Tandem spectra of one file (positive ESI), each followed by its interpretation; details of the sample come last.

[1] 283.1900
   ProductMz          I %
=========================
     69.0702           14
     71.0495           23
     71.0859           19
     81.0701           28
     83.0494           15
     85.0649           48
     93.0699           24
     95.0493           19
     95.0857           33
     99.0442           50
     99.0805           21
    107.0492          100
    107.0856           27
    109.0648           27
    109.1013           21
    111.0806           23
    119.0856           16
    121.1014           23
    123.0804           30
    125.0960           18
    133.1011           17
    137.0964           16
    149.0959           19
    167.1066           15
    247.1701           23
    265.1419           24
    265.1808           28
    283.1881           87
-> No annotation. tR 3.7 min.

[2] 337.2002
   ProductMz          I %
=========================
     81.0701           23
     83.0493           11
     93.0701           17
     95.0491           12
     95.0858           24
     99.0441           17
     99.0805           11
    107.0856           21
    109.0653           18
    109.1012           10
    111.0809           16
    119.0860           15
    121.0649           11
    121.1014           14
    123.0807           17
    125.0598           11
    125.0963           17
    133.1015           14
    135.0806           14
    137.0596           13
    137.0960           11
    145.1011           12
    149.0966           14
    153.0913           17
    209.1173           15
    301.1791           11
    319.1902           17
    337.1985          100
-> No annotation. tR 3.7 min.

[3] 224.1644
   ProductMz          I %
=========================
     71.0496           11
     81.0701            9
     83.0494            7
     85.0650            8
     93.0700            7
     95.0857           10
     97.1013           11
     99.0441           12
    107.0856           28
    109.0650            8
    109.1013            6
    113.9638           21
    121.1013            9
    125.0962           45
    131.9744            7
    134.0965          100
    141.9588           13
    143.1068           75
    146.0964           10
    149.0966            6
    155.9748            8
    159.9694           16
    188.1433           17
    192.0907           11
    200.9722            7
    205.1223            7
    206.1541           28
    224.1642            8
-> Ion formula C13H22NO2+; adduct and structure open. (p = 1.00). tR 3.7 min.
Assigned peaks: 71.0496: C4H7O+ | 81.0701: C6H9+ | 83.0494: C5H7O+ | 85.0650: C5H9O+ | 93.0700: C7H9+ | 95.0857: C7H11+ | 97.1013: C7H13+ | 99.0441: C5H7O2+ | 107.0856: C8H11+ | 109.0650: C7H9O+ | 109.1013: C8H13+ | 134.0965: C9H12N+ (C4H10O2 lost) | 143.1068: C8H15O2+ (C5H7N lost) | 146.0964: C10H12N+ (C3H10O2 lost) | 149.0966: C10H13O+ (C3H9NO lost) | 188.1433: C13H18N+ (2 H2O lost) | 206.1541: C13H20NO+ (H2O lost) | 224.1642: C13H22NO2+ (precursor)

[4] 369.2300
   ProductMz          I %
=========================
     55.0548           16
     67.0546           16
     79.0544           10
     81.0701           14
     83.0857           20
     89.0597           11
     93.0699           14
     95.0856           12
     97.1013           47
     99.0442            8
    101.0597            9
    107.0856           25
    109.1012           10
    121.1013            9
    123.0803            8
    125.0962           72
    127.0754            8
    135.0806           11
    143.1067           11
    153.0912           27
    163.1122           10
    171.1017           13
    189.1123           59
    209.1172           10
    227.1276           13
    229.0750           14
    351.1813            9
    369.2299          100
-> Ion formula C20H33O6+; adduct and structure open. (p = 0.98). tR 3.8 min.
Assigned peaks: 55.0548: C4H7+ | 67.0546: C5H7+ | 79.0544: C6H7+ | 81.0701: C6H9+ | 83.0857: C6H11+ | 89.0597: C4H9O2+ | 93.0699: C7H9+ | 95.0856: C7H11+ | 97.1013: C7H13+ | 99.0442: C5H7O2+ | 101.0597: C5H9O2+ | 107.0856: C8H11+ | 109.1012: C8H13+ | 127.0754: C7H11O2+ | 135.0806: C9H11O+ | 143.1067: C8H15O2+ | 153.0912: C9H13O2+ | 163.1122: C11H15O+ | 171.1017: C9H15O3+ | 189.1123: C9H17O4+ | 209.1172: C12H17O3+ | 227.1276: C12H19O4+ | 369.2299: C20H33O6+ (precursor)

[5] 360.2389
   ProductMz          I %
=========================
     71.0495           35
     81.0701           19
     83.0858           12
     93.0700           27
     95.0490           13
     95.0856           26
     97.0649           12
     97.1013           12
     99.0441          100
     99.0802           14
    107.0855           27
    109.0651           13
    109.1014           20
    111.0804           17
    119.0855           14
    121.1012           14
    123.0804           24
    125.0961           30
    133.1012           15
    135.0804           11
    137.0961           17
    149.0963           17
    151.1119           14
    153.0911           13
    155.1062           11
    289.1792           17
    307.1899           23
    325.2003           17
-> C18H34NO6+; most likely C18H30O6 as [M+NH4]+. No structure assigned. (p = 0.98). tR 3.9 min.
Assigned peaks: 71.0495: C4H7O+ | 81.0701: C6H9+ | 83.0858: C6H11+ | 93.0700: C7H9+ | 95.0490: C6H7O+ | 95.0856: C7H11+ | 97.0649: C6H9O+ | 97.1013: C7H13+ | 99.0441: C5H7O2+ | 99.0802: C6H11O+ | 107.0855: C8H11+ | 109.0651: C7H9O+ | 109.1014: C8H13+ | 111.0804: C7H11O+ | 119.0855: C9H11+ | 135.0804: C9H11O+ | 137.0961: C9H13O+ | 149.0963: C10H13O+ | 151.1119: C10H15O+ | 153.0911: C9H13O2+ | 155.1062: C9H15O2+ | 289.1792: C18H25O3+ (H9NO3 lost) | 307.1899: C18H27O4+ (2 H2O + NH3 lost) | 325.2003: C18H29O5+ (H2O + NH3 lost)

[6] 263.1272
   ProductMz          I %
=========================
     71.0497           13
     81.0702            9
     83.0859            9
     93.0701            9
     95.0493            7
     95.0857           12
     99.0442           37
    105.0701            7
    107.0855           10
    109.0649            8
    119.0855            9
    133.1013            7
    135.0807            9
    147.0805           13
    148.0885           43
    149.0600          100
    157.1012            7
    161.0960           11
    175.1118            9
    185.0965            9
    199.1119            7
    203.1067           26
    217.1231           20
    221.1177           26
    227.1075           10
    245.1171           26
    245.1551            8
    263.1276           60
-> Precursor ion composition C15H19O4+; no structure assigned. tR 3.7 min.
Assigned peaks: 71.0497: C4H7O+ | 81.0702: C6H9+ | 83.0859: C6H11+ | 93.0701: C7H9+ | 95.0493: C6H7O+ | 95.0857: C7H11+ | 99.0442: C5H7O2+ | 105.0701: C8H9+ | 107.0855: C8H11+ | 109.0649: C7H9O+ | 119.0855: C9H11+ | 135.0807: C9H11O+ | 147.0805: C10H11O+ | 148.0885: C10H12O+• | 149.0600: C9H9O2+ | 157.1012: C12H13+ | 161.0960: C11H13O+ | 175.1118: C12H15O+ (C3H4O3 lost) | 185.0965: C13H13O+ (C2H6O3 lost) | 199.1119: C14H15O+ (CH2O2 + H2O lost) | 203.1067: C13H15O2+ (C2H4O2 lost) | 217.1231: C14H17O2+ (CH2O2 lost) | 221.1177: C13H17O3+ (C2H2O lost) | 227.1075: C15H15O2+ (2 H2O lost) | 245.1171: C15H17O3+ (H2O lost) | 263.1276: C15H19O4+ (precursor)

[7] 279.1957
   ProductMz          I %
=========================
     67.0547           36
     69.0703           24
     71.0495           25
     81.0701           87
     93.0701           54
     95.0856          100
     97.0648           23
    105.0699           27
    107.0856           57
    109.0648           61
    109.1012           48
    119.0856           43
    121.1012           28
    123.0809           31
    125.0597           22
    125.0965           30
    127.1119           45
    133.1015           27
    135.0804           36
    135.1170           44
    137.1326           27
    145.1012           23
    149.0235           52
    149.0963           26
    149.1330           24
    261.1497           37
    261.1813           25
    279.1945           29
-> Ion formula C17H27O3+; adduct and structure open. (p = 0.99). tR 3.7 min.
Assigned peaks: 67.0547: C5H7+ | 69.0703: C5H9+ | 71.0495: C4H7O+ | 81.0701: C6H9+ | 93.0701: C7H9+ | 95.0856: C7H11+ | 97.0648: C6H9O+ | 105.0699: C8H9+ | 107.0856: C8H11+ | 109.0648: C7H9O+ | 109.1012: C8H13+ | 119.0856: C9H11+ | 125.0597: C7H9O2+ | 127.1119: C8H15O+ | 135.0804: C9H11O+ | 135.1170: C10H15+ | 137.1326: C10H17+ | 145.1012: C11H13+ | 149.0963: C10H13O+ | 149.1330: C11H17+ | 279.1945: C17H27O3+ (precursor)

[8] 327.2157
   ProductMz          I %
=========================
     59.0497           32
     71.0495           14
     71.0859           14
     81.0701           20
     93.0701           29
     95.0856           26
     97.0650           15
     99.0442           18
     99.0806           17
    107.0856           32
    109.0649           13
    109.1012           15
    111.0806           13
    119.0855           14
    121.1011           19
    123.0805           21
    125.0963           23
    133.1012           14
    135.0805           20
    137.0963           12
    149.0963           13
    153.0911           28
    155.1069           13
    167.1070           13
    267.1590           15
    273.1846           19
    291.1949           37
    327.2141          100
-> Unassigned. tR 3.8 min.

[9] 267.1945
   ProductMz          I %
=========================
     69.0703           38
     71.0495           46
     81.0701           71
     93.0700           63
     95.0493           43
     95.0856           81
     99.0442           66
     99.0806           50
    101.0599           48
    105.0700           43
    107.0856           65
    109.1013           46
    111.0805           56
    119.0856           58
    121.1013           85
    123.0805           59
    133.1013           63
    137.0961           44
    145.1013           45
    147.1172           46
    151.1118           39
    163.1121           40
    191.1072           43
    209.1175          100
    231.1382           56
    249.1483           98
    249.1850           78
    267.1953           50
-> Ion formula C16H27O3+; adduct and structure open. (p = 1.00). tR 3.9 min.
Assigned peaks: 69.0703: C5H9+ | 71.0495: C4H7O+ | 81.0701: C6H9+ | 93.0700: C7H9+ | 95.0493: C6H7O+ | 95.0856: C7H11+ | 99.0442: C5H7O2+ | 99.0806: C6H11O+ | 101.0599: C5H9O2+ | 105.0700: C8H9+ | 107.0856: C8H11+ | 109.1013: C8H13+ | 111.0805: C7H11O+ | 119.0856: C9H11+ | 137.0961: C9H13O+ | 145.1013: C11H13+ | 147.1172: C11H15+ | 151.1118: C10H15O+ | 163.1121: C11H15O+ | 209.1175: C12H17O3+ (C4H10 lost) | 249.1850: C16H25O2+ (H2O lost) | 267.1953: C16H27O3+ (precursor)

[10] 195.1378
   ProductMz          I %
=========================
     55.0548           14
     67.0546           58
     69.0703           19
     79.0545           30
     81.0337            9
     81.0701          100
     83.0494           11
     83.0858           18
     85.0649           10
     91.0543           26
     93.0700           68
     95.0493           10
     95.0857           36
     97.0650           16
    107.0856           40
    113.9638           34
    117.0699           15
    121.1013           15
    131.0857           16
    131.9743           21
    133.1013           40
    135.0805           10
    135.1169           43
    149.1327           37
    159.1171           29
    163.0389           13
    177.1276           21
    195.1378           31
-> Ion formula C12H19O2+; adduct and structure open. (p = 1.00). tR 3.8 min.
Assigned peaks: 55.0548: C4H7+ | 67.0546: C5H7+ | 69.0703: C5H9+ | 79.0545: C6H7+ | 81.0337: C5H5O+ | 81.0701: C6H9+ | 83.0494: C5H7O+ | 83.0858: C6H11+ | 85.0649: C5H9O+ | 91.0543: C7H7+ | 93.0700: C7H9+ | 95.0493: C6H7O+ | 95.0857: C7H11+ | 97.0650: C6H9O+ (C6H10O lost) | 107.0856: C8H11+ (C4H8O2 lost) | 117.0699: C9H9+ (C3H10O2 lost) | 131.0857: C10H11+ (C2H8O2 lost) | 135.0805: C9H11O+ (C3H8O lost) | 135.1169: C10H15+ (C2H4O2 lost) | 149.1327: C11H17+ (CH2O2 lost) | 159.1171: C12H15+ (2 H2O lost) | 177.1276: C12H17O+ (H2O lost) | 195.1378: C12H19O2+ (precursor)

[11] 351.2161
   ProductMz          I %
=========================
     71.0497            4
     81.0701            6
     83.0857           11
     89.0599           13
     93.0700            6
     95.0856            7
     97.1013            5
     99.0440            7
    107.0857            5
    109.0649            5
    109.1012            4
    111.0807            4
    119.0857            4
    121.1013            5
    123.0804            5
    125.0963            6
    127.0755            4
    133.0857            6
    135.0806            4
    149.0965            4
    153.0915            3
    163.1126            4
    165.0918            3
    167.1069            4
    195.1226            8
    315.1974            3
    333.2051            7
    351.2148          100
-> Ion formula C20H31O5+; adduct and structure open. (p = 0.99). tR 3.9 min.
Assigned peaks: 71.0497: C4H7O+ | 81.0701: C6H9+ | 83.0857: C6H11+ | 93.0700: C7H9+ | 95.0856: C7H11+ | 97.1013: C7H13+ | 99.0440: C5H7O2+ | 107.0857: C8H11+ | 109.0649: C7H9O+ | 109.1012: C8H13+ | 111.0807: C7H11O+ | 119.0857: C9H11+ | 127.0755: C7H11O2+ | 135.0806: C9H11O+ | 149.0965: C10H13O+ | 153.0915: C9H13O2+ | 163.1126: C11H15O+ | 165.0918: C10H13O2+ | 167.1069: C10H15O2+ | 195.1226: C8H19O5+ | 315.1974: C20H27O3+ (2 H2O lost) | 333.2051: C20H29O4+ (H2O lost) | 351.2148: C20H31O5+ (precursor)

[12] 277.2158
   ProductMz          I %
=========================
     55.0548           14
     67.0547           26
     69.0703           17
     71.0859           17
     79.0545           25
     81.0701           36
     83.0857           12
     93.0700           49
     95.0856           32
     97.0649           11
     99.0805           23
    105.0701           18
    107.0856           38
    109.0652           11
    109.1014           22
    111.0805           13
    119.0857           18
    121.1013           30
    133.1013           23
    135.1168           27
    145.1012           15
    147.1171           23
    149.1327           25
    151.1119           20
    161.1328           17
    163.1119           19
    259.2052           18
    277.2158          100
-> Ion formula C18H29O2+; adduct and structure open. (p = 1.00). tR 3.8 min.
Assigned peaks: 55.0548: C4H7+ | 67.0547: C5H7+ | 69.0703: C5H9+ | 71.0859: C5H11+ | 79.0545: C6H7+ | 81.0701: C6H9+ | 83.0857: C6H11+ | 93.0700: C7H9+ | 95.0856: C7H11+ | 97.0649: C6H9O+ | 99.0805: C6H11O+ | 105.0701: C8H9+ | 107.0856: C8H11+ | 109.0652: C7H9O+ | 109.1014: C8H13+ | 111.0805: C7H11O+ | 119.0857: C9H11+ | 135.1168: C10H15+ | 145.1012: C11H13+ | 147.1171: C11H15+ | 149.1327: C11H17+ | 151.1119: C10H15O+ | 161.1328: C12H17+ | 163.1119: C11H15O+ | 259.2052: C18H27O+ (H2O lost) | 277.2158: C18H29O2+ (precursor)

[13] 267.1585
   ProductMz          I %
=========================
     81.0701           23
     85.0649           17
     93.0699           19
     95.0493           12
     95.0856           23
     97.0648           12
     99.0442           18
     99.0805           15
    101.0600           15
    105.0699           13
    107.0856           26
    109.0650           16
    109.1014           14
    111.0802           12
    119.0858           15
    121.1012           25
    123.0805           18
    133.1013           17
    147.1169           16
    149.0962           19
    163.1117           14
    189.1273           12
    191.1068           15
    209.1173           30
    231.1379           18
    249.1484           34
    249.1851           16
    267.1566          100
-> Unknown. tR 3.8 min.

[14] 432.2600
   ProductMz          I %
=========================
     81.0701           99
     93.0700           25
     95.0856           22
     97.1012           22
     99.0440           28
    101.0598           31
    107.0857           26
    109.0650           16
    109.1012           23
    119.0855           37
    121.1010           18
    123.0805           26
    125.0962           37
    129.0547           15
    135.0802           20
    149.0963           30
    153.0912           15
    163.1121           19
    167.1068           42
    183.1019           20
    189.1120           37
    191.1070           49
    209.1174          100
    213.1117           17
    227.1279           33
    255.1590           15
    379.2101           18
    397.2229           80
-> C21H38NO8+; most likely C21H34O8 as [M+NH4]+. No structure assigned. (p = 0.99). tR 3.9 min.
Assigned peaks: 81.0701: C6H9+ | 93.0700: C7H9+ | 95.0856: C7H11+ | 97.1012: C7H13+ | 99.0440: C5H7O2+ | 101.0598: C5H9O2+ | 107.0857: C8H11+ | 109.0650: C7H9O+ | 109.1012: C8H13+ | 119.0855: C9H11+ | 129.0547: C6H9O3+ | 135.0802: C9H11O+ | 149.0963: C10H13O+ | 153.0912: C9H13O2+ | 163.1121: C11H15O+ | 167.1068: C10H15O2+ | 183.1019: C10H15O3+ | 189.1120: C9H17O4+ | 191.1070: C12H15O2+ | 209.1174: C12H17O3+ | 213.1117: C11H17O4+ | 227.1279: C12H19O4+ | 255.1590: C14H23O4+ | 379.2101: C21H31O6+ (2 H2O + NH3 lost) | 397.2229: C21H33O7+ (H2O + NH3 lost)

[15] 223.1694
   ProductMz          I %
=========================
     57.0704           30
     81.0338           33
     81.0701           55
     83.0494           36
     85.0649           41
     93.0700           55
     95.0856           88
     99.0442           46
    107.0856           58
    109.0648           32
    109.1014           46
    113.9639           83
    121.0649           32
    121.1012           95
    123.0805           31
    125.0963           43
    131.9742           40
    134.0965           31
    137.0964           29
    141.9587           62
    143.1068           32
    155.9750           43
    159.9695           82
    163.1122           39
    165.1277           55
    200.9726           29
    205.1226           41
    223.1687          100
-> C14H23O2+; most likely C14H22O2 as [M+H]+. No structure assigned. (p = 0.97). tR 3.7 min.
Assigned peaks: 57.0704: C4H9+ | 81.0338: C5H5O+ | 81.0701: C6H9+ | 83.0494: C5H7O+ | 85.0649: C5H9O+ | 93.0700: C7H9+ | 95.0856: C7H11+ | 99.0442: C5H7O2+ | 107.0856: C8H11+ | 109.0648: C7H9O+ | 109.1014: C8H13+ | 121.0649: C8H9O+ | 137.0964: C9H13O+ (C5H10O lost) | 143.1068: C8H15O2+ (C6H8 lost) | 163.1122: C11H15O+ (C3H8O lost) | 165.1277: C11H17O+ (C3H6O lost) | 223.1687: C14H23O2+ (precursor)

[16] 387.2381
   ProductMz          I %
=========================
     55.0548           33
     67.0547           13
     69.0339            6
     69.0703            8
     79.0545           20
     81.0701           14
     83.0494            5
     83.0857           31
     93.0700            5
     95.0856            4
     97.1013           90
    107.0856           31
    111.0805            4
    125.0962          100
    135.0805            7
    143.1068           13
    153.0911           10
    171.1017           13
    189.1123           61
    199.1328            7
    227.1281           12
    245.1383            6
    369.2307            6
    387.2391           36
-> Ion formula C20H35O7+; adduct and structure open. (p = 1.00). tR 3.8 min.
Assigned peaks: 55.0548: C4H7+ | 67.0547: C5H7+ | 69.0339: C4H5O+ | 69.0703: C5H9+ | 79.0545: C6H7+ | 81.0701: C6H9+ | 83.0494: C5H7O+ | 83.0857: C6H11+ | 93.0700: C7H9+ | 95.0856: C7H11+ | 97.1013: C7H13+ | 107.0856: C8H11+ | 111.0805: C7H11O+ | 135.0805: C9H11O+ | 143.1068: C8H15O2+ | 153.0911: C9H13O2+ | 171.1017: C9H15O3+ | 189.1123: C9H17O4+ | 199.1328: C11H19O3+ | 227.1281: C12H19O4+ | 245.1383: C12H21O5+ | 387.2391: C20H35O7+ (precursor)

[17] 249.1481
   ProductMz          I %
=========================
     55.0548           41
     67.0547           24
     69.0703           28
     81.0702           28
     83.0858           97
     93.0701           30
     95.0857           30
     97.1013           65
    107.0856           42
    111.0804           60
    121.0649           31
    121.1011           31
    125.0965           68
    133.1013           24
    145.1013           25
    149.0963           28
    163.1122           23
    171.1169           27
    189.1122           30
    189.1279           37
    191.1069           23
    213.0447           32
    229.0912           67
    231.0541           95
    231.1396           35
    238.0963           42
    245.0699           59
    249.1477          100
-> Ion formula C15H21O3+; adduct and structure open. (p = 1.00). tR 3.7 min.
Assigned peaks: 55.0548: C4H7+ | 67.0547: C5H7+ | 69.0703: C5H9+ | 81.0702: C6H9+ | 83.0858: C6H11+ | 93.0701: C7H9+ | 95.0857: C7H11+ | 97.1013: C7H13+ | 107.0856: C8H11+ | 111.0804: C7H11O+ | 121.0649: C8H9O+ | 145.1013: C11H13+ | 149.0963: C10H13O+ | 163.1122: C11H15O+ (C4H6O2 lost) | 171.1169: C13H15+ (C2H6O3 lost) | 189.1279: C13H17O+ (C2H4O2 lost) | 191.1069: C12H15O2+ (C3H6O lost) | 231.1396: C15H19O2+ (H2O lost) | 249.1477: C15H21O3+ (precursor)

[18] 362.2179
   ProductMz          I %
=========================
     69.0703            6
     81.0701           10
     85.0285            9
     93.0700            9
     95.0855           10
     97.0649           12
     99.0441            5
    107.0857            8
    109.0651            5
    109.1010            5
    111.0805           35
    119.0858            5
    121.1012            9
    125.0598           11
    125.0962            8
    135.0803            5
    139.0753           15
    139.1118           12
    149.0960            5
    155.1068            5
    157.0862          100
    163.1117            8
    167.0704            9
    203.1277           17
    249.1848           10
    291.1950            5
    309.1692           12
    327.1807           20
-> C17H32NO7+; most likely C17H28O7 as [M+NH4]+. No structure assigned. (p = 0.97). tR 3.6 min.
Assigned peaks: 69.0703: C5H9+ | 81.0701: C6H9+ | 85.0285: C4H5O2+ | 93.0700: C7H9+ | 95.0855: C7H11+ | 97.0649: C6H9O+ | 99.0441: C5H7O2+ | 107.0857: C8H11+ | 109.0651: C7H9O+ | 109.1010: C8H13+ | 111.0805: C7H11O+ | 119.0858: C9H11+ | 125.0598: C7H9O2+ | 135.0803: C9H11O+ | 139.0753: C8H11O2+ | 139.1118: C9H15O+ | 149.0960: C10H13O+ | 155.1068: C9H15O2+ | 157.0862: C8H13O3+ | 163.1117: C11H15O+ | 167.0704: C9H11O3+ | 203.1277: C10H19O4+ | 249.1848: C16H25O2+ | 309.1692: C17H25O5+ (2 H2O + NH3 lost) | 327.1807: C17H27O6+ (H2O + NH3 lost)
Chance of each structure for C17H28O7 [M+NH4]+: Monic acid A, CC(=CC(=O)O)CC1OCC(CC2OC2C(C)C(C)O)C(O)C1O 28% | something else 72%

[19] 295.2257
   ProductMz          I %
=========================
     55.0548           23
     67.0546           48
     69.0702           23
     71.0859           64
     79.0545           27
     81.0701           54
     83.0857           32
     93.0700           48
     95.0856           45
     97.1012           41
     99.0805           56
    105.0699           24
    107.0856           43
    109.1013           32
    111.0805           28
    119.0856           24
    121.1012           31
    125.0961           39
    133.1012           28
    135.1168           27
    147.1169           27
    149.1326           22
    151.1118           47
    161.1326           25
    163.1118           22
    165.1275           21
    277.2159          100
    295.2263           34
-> Ion formula C18H31O3+; adduct and structure open. (p = 1.00). tR 3.8 min.
Assigned peaks: 55.0548: C4H7+ | 67.0546: C5H7+ | 69.0702: C5H9+ | 71.0859: C5H11+ | 79.0545: C6H7+ | 81.0701: C6H9+ | 83.0857: C6H11+ | 93.0700: C7H9+ | 95.0856: C7H11+ | 97.1012: C7H13+ | 99.0805: C6H11O+ | 105.0699: C8H9+ | 107.0856: C8H11+ | 109.1013: C8H13+ | 111.0805: C7H11O+ | 119.0856: C9H11+ | 135.1168: C10H15+ | 147.1169: C11H15+ | 149.1326: C11H17+ | 151.1118: C10H15O+ | 161.1326: C12H17+ | 163.1118: C11H15O+ | 165.1275: C11H17O+ | 277.2159: C18H29O2+ (H2O lost) | 295.2263: C18H31O3+ (precursor)

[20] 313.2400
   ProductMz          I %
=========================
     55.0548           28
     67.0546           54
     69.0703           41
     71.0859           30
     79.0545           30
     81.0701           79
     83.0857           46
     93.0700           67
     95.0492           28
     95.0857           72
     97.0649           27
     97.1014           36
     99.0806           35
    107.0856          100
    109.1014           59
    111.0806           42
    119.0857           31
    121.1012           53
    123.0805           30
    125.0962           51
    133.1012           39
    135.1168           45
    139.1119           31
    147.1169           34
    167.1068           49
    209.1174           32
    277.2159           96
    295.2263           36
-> Ion formula C18H33O4+; adduct and structure open. (p = 1.00). tR 3.8 min.
Assigned peaks: 55.0548: C4H7+ | 67.0546: C5H7+ | 69.0703: C5H9+ | 71.0859: C5H11+ | 79.0545: C6H7+ | 81.0701: C6H9+ | 83.0857: C6H11+ | 93.0700: C7H9+ | 95.0492: C6H7O+ | 95.0857: C7H11+ | 97.0649: C6H9O+ | 97.1014: C7H13+ | 99.0806: C6H11O+ | 107.0856: C8H11+ | 109.1014: C8H13+ | 111.0806: C7H11O+ | 119.0857: C9H11+ | 135.1168: C10H15+ | 139.1119: C9H15O+ | 147.1169: C11H15+ | 167.1068: C10H15O2+ | 277.2159: C18H29O2+ (2 H2O lost) | 295.2263: C18H31O3+ (H2O lost)

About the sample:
Organism or sample type: Homo sapiens
MS platform: Q Exactive
Preparation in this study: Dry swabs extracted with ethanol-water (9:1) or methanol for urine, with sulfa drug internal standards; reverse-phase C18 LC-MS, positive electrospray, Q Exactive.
Method: C18 positive ESI, Q Exactive
Material: oral cavity
Extract: ethanol-water (9:1)
Clinical group: healthy
Dataset: Amerindians UrbanizationGradient
